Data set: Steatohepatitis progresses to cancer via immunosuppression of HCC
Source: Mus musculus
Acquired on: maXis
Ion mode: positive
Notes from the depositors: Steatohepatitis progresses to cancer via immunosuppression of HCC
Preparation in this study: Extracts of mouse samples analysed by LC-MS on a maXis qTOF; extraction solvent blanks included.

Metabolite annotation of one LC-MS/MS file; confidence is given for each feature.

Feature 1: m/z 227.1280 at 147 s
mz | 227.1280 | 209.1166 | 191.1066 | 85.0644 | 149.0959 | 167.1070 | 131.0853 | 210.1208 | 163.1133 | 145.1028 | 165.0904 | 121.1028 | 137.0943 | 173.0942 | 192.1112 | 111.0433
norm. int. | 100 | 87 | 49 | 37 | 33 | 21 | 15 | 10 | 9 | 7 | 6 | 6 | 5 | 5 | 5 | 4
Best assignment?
Composition C12H19O4+; not identified further. Estimated probability 1.00.
Annotated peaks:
- 227.1280 precursor
- 209.1166 C12H17O3+ (loss of H2O)
- 191.1066 C12H15O2+ (loss of 2 H2O)
- 167.1070 C10H15O2+ (loss of C2H4O2)
- 165.0904 C10H13O2+ (loss of C2H6O2)
- 149.0959 C10H13O+ (loss of C2H6O3)
- 131.0853 C10H11+ (loss of C2H8O4)
- 111.0433 C6H7O2+ (loss of C6H12O2)
- 85.0644 C5H9O+ (loss of C7H10O3)

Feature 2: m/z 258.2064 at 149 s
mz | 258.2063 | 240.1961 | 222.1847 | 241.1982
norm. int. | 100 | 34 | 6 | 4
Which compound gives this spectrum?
Likely formula C14H27NO3 ([M+H]+, ion C14H28NO3+). Estimated probability 0.94.
Annotated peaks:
- 258.2063 precursor
- 240.1961 C14H26NO2+ (loss of H2O)
- 222.1847 C14H24NO+ (loss of 2 H2O)
Candidates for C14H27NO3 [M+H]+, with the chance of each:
- CC1NC(CCCCCCCC(=O)O)CCC1O (0.21)
- other (0.79)

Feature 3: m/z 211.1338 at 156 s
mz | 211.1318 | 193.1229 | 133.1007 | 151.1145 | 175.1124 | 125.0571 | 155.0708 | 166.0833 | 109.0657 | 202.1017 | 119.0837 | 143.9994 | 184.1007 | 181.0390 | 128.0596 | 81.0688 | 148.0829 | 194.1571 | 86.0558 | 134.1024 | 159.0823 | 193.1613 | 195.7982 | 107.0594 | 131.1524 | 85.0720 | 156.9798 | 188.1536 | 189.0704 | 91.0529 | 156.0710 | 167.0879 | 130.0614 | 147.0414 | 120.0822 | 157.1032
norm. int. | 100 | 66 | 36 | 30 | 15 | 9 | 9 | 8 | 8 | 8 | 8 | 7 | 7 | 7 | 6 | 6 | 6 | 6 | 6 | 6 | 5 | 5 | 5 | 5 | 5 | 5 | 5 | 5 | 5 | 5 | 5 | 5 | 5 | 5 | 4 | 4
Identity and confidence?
Composition C12H19O3+; not identified further. Estimated probability 0.97.
Annotated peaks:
- 211.1318 precursor
- 193.1229 C12H17O2+ (loss of H2O)
- 175.1124 C12H15O+ (loss of 2 H2O)
- 155.0708 C8H11O3+ (loss of C4H8)
- 133.1007 C10H13+ (loss of C2H6O3)
- 109.0657 C7H9O+ (loss of C5H10O2)
Candidates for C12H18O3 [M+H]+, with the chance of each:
- Jasmonic acid, CCC=CCC1C(=O)CCC1CC(=O)O (0.25)
- Botryosphaerinone, CCC=CCC1CC(=O)CC1CC(=O)O (0.05)
- other (0.70)

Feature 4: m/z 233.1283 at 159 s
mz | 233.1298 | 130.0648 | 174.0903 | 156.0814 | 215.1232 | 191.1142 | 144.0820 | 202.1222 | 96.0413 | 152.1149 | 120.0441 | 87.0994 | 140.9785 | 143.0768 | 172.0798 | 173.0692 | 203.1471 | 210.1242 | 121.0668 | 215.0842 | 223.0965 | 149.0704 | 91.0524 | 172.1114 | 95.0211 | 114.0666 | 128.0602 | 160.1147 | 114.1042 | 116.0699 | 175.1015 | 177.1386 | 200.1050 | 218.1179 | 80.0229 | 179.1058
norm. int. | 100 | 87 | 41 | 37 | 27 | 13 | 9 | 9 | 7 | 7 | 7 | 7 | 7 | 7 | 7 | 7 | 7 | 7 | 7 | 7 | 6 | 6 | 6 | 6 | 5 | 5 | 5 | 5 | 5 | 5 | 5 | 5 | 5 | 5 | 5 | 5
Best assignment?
Composition C13H17N2O2+; not identified further. Estimated probability 0.98.
Annotated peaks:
- 233.1298 precursor
- 179.1058 C11H15O2+ (loss of C2H2N2)
- 177.1386 C11H17N2+ (loss of C2O2)
- 174.0903 C11H12NO+ (loss of C2H5NO)
- 172.1114 C12H14N+ (loss of CH3NO2)
- 156.0814 C11H10N+ (loss of C2H7NO2)
- 149.0704 C8H9N2O+ (loss of C5H8O)
- 130.0648 C9H8N+ (loss of C4H9NO2)
- 120.0441 C7H6NO+ (loss of C6H11NO)
- 116.0699 C5H10NO2+ (loss of C8H7N)
Candidates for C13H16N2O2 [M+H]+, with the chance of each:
- N-acetyl-l-tryptophanol, CC(=O)NC(CO)Cc1c[nH]c2ccccc12 (0.20)
- other (0.80)

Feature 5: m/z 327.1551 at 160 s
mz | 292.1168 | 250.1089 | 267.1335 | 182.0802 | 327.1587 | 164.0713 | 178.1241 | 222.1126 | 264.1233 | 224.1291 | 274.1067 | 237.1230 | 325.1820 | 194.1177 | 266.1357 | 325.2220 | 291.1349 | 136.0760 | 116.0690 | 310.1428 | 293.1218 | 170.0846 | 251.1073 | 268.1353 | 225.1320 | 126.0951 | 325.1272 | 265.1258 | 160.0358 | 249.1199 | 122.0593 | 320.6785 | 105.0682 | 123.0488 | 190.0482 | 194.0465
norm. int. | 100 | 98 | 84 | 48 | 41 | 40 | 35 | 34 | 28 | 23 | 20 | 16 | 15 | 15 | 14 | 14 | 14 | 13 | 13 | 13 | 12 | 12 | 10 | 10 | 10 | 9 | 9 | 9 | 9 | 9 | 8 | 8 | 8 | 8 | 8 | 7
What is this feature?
Composition C15H23N2O6+; not identified further. Estimated probability 0.99.
Annotated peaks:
- 327.1587 precursor
- 292.1168 C15H18NO5+ (loss of H2O + NH3)
- 291.1349 C15H19N2O4+ (loss of 2 H2O)
- 274.1067 C15H16NO4+ (loss of 2 H2O + NH3)
- 267.1335 C13H19N2O4+ (loss of C2H4O2)
- 264.1233 C14H18NO4+ (loss of CH5NO2)
- 237.1230 C12H17N2O3+ (loss of C3H6O3)
- 222.1126 C12H16NO3+ (loss of C3H7NO3)
- 194.1177 C11H16NO2+ (loss of C4H7NO4)
- 182.0802 C9H12NO3+ (loss of C6H11NO3)
- 170.0846 C11H10N2+•
- 164.0713 C9H10NO2+ (loss of C6H13NO4)
- 136.0760 C8H10NO+ (loss of C7H13NO5)
- 122.0593 C7H8NO+

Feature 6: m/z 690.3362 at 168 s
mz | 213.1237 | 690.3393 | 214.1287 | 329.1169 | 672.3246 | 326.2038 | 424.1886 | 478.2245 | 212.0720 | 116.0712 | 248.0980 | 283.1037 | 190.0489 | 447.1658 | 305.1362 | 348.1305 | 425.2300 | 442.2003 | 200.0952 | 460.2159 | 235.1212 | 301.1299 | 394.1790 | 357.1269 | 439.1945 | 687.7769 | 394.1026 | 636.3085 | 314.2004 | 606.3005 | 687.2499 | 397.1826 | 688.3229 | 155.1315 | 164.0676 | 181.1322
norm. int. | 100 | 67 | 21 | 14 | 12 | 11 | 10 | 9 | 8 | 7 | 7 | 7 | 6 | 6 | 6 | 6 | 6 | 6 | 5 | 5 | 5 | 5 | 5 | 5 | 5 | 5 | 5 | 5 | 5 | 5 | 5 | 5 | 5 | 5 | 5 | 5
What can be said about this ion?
C37H43F3N7O3+ fits the precursor and fragments; [M+H]+ of C37H42F3N7O3. Structure not assigned.
Annotated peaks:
- 690.3393 precursor
- 672.3246 C37H41F3N7O2+ (loss of H2O)
- 314.2004 C11H26F2N5O3+
- 301.1299 C15H17N4O3+
- 283.1037 C17H13F2N2+
- 248.0980 C13H12F2N3+
- 213.1237 C10H17N2O3+
- 212.0720 C10H11FNO3+
- 116.0712 C5H10NO2+

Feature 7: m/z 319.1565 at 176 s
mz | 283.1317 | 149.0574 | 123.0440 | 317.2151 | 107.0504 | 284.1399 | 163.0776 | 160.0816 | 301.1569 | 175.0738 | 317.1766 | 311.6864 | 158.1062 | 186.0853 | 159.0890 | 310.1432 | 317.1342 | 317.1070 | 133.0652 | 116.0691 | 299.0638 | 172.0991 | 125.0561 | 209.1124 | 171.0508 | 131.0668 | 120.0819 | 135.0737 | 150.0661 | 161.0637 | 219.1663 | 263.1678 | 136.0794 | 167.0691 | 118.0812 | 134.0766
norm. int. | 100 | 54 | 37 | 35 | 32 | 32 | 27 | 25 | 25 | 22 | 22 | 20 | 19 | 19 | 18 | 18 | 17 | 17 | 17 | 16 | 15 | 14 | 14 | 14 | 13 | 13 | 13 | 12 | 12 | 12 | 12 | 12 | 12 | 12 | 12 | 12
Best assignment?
No annotation.

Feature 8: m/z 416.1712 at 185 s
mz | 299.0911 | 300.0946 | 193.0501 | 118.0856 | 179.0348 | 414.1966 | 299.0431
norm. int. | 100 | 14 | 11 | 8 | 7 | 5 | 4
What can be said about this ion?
Composition C22H26NO7+; not identified further. Estimated probability 0.90.
Annotated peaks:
- 299.0911 C17H15O5+ (loss of C5H11NO2)
- 193.0501 C10H9O4+
- 118.0856 C5H12NO2+

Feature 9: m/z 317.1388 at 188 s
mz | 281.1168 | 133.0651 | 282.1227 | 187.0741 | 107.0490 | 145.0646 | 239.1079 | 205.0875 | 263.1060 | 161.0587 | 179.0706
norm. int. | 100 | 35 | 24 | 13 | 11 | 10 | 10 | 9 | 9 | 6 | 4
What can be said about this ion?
Composition C18H21O5+; not identified further. Another ion of the same compound would help confirm this. Estimated probability 0.94.
Annotated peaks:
- 281.1168 C18H17O3+ (loss of 2 H2O)
- 263.1060 C18H15O2+ (loss of 3 H2O)
- 179.0706 C10H11O3+ (loss of C8H10O2)
- 161.0587 C10H9O2+ (loss of C8H12O3)
- 145.0646 C10H9O+ (loss of C8H12O4)
- 133.0651 C9H9O+ (loss of C9H12O4)
- 107.0490 C7H7O+

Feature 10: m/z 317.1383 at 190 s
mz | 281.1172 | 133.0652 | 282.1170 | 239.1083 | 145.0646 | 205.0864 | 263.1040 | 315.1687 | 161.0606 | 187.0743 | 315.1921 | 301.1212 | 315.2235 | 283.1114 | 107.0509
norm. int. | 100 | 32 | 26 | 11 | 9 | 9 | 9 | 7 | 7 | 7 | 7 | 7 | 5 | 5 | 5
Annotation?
Composition C18H21O5+; not identified further. Another ion of the same compound would help confirm this. Estimated probability 0.94.
Annotated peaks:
- 281.1172 C18H17O3+ (loss of 2 H2O)
- 205.0864 C12H13O3+ (loss of C6H8O2)
- 187.0743 C12H11O2+ (loss of C6H10O3)
- 145.0646 C10H9O+ (loss of C8H12O4)
- 133.0652 C9H9O+ (loss of C9H12O4)

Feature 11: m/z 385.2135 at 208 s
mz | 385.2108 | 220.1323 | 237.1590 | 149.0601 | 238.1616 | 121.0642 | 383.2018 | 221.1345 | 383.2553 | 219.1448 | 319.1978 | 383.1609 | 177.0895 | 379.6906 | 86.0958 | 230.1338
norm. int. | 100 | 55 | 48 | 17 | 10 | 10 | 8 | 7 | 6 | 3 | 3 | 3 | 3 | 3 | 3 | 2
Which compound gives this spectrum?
Composition C22H29N2O4+; not identified further. Estimated probability 0.99.
Annotated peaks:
- 385.2108 precursor
- 237.1590 C13H21N2O2+ (loss of C9H8O2)
- 220.1323 C13H18NO2+ (loss of C9H11NO2)
- 149.0601 C9H9O2+
- 121.0642 C8H9O+
- 86.0958 C5H12N+

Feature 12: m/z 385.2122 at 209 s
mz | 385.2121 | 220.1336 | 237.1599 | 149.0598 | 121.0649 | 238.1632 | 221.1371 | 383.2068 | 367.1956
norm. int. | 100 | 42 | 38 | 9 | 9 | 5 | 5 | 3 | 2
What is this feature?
Composition C22H29N2O4+; not identified further. Estimated probability 0.99.
Annotated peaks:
- 385.2121 precursor
- 237.1599 C13H21N2O2+ (loss of C9H8O2)
- 220.1336 C13H18NO2+ (loss of C9H11NO2)
- 149.0598 C9H9O2+
- 121.0649 C8H9O+

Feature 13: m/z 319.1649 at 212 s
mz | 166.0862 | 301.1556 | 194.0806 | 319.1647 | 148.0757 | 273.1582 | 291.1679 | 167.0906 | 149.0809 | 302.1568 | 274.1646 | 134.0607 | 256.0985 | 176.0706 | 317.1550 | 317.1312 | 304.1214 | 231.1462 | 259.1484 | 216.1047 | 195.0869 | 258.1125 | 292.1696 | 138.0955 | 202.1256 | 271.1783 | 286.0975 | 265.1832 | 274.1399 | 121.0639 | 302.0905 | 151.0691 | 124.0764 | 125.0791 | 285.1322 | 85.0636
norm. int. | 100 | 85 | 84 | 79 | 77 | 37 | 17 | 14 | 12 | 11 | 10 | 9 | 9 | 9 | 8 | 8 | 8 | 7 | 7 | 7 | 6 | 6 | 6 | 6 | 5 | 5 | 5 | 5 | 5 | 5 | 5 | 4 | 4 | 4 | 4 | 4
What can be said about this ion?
Likely formula C17H22N2O4 ([M+H]+, ion C17H23N2O4+). Estimated probability 0.94.
Annotated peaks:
- 319.1647 precursor
- 301.1556 C17H21N2O3+ (loss of H2O)
- 258.1125 C15H16NO3+ (loss of C2H7NO)
- 194.0806 C10H12NO3+ (loss of C7H11NO)
- 176.0706 C10H10NO2+ (loss of C7H13NO2)
- 166.0862 C9H12NO2+ (loss of C8H11NO2)
- 148.0757 C9H10NO+ (loss of C8H13NO3)
- 134.0607 C8H8NO+ (loss of C9H15NO3)
- 124.0764 C7H10NO+ (loss of C10H13NO3)
- 121.0639 C8H9O+ (loss of C9H14N2O3)

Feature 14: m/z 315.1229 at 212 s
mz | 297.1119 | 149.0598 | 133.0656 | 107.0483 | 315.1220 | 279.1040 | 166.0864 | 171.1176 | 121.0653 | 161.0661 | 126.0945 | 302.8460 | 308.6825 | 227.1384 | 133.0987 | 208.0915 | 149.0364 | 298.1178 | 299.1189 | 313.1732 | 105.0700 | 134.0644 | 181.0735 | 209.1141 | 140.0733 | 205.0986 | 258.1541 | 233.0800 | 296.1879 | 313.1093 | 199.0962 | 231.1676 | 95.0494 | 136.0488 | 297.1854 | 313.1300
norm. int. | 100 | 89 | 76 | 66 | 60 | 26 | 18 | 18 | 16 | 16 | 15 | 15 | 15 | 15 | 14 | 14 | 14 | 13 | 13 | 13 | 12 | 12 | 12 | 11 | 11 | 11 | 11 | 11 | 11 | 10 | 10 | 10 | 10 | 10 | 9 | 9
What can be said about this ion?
Likely formula C18H18O5 ([M+H]+, ion C18H19O5+). Class: Furanoid lignans. Estimated probability 0.92.
Annotated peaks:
- 315.1220 precursor
- 297.1119 C18H17O4+ (loss of H2O)
- 233.0800 C13H13O4+ (loss of C5H6O)
- 199.0962 C10H15O4+ (loss of C8H4O)
- 171.1176 C13H15+ (loss of C5H4O5)
- 149.0598 C9H9O2+ (loss of C9H10O3)
- 133.0656 C9H9O+ (loss of C9H10O4)
- 121.0653 C8H9O+ (loss of C10H10O4)
- 107.0483 C7H7O+
- 105.0700 C8H9+
- 95.0494 C6H7O+
Candidates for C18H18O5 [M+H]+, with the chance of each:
- 2'-Hydroxyenterolactone, O=C1OCC(Cc2cccc(O)c2O)C1Cc1cccc(O)c1 (0.20)
- 5-Hydroxyenterolactone, O=C1OCC(Cc2cccc(O)c2)C1Cc1cc(O)cc(O)c1 (0.09)
- 6-Hydroxyenterolactone, O=C1OCC(Cc2cccc(O)c2)C1Cc1cc(O)ccc1O (0.06)
- 7-Hydroxyenterolactone, O=C1OCC(Cc2cccc(O)c2)C1C(O)c1cccc(O)c1 (0.06)
- 6'-Hydroxyenterolactone, O=C1OCC(Cc2cc(O)ccc2O)C1Cc1cccc(O)c1 (0.05)
- other (0.54)

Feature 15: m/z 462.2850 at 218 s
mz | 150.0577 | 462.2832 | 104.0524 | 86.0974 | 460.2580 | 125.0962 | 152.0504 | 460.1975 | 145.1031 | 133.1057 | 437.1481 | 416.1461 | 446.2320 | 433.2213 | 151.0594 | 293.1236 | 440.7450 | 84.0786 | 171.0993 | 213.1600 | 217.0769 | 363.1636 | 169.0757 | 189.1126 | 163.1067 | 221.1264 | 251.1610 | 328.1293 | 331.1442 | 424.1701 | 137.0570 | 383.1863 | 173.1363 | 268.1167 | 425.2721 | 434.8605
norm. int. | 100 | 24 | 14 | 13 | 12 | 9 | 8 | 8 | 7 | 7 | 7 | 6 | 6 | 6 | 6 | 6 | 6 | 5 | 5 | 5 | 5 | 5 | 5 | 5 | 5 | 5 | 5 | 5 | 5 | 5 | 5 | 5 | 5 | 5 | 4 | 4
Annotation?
No confident match or formula.

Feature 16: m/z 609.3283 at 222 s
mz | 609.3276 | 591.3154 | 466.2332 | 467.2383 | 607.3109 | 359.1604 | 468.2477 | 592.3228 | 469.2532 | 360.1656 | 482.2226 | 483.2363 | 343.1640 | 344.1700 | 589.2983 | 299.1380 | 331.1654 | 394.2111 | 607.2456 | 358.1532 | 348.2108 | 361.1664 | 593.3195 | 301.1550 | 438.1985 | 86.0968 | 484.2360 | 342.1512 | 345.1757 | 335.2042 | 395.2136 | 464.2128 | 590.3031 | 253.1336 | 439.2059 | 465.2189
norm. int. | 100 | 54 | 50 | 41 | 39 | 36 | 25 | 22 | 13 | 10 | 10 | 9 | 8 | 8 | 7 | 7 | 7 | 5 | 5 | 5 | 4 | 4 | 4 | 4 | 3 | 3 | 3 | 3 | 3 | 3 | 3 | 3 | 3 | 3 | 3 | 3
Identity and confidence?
Likely formula C33H44N4O7 ([M+H]+, ion C33H45N4O7+). Class: Tetrapyrroles and derivatives. Estimated probability 0.96.
Annotated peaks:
- 609.3276 precursor
- 592.3228 C33H44N4O6+•
- 591.3154 C33H43N4O6+ (loss of H2O)
- 483.2363 C28H35O7+ (loss of C5H10N4)
- 468.2477 C26H34N3O5+ (loss of C7H11NO2)
- 466.2332 C26H32N3O5+ (loss of C7H13NO2)
- 465.2189 C30H29N2O3+ (loss of C3H16N2O4)
- 394.2111 C23H28N3O3+
- 359.1604 C19H23N2O5+
- 358.1532 C22H20N3O2+
- 344.1700 C16H26NO7+
- 343.1640 C19H23N2O4+
- 331.1654 C18H23N2O4+
- 301.1550 C17H21N2O3+
- 299.1380 C17H19N2O3+
- 253.1336 C16H17N2O+
- 86.0968 C5H12N+

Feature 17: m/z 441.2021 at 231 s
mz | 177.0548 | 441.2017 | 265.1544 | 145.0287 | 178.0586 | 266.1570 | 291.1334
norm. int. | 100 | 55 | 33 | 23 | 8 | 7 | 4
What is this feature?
Neutral formula C24H28N2O6 ([M+H]+); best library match Diferuloyl putrescine, SMILES COc1cc(C=CC(=O)NCCCCNC(=O)C=Cc2ccc(O)c(OC)c2)ccc1O. (Benzenoids / Phenols).
Annotated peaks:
- 441.2017 precursor
- 291.1334 C15H19N2O4+ (*C(=O)NCCCCNC(=O)C=Cc1ccc(O)c(OC)c1)
- 265.1544 C14H21N2O3+ (*NCCCCNC(=O)C=Cc1ccc(O)c(OC)c1)
- 177.0548 C10H9O3+ feruloyl acylium
- 145.0287 C9H5O2+

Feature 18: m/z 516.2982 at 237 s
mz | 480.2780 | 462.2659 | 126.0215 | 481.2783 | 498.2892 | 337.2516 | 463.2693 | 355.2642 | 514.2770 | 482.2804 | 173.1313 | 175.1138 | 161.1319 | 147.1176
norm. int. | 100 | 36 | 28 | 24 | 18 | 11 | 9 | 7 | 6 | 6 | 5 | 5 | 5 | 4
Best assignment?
Level 3: C26H45NO7S | [M+H]+ | taurohyocholic acid or isomer | C(CNC(=O)CCC(C)C1CCC2C3C(O)C(O)C4CC(O)CCC4(C)C3CCC12C)S(=O)(=O)O. (Lipids and lipid-like molecules > Steroids and steroid derivatives).
Annotated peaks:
- 498.2892 C26H44NO6S+ (loss of H2O)
- 480.2780 C26H42NO5S+ (loss of 2 H2O)
- 462.2659 C26H40NO4S+ (loss of 3 H2O)
- 355.2642 C24H35O2+ (loss of C2H11NO5S)
- 337.2516 C24H33O+ (loss of C2H13NO6S)
- 126.0215 C2H8NO3S+
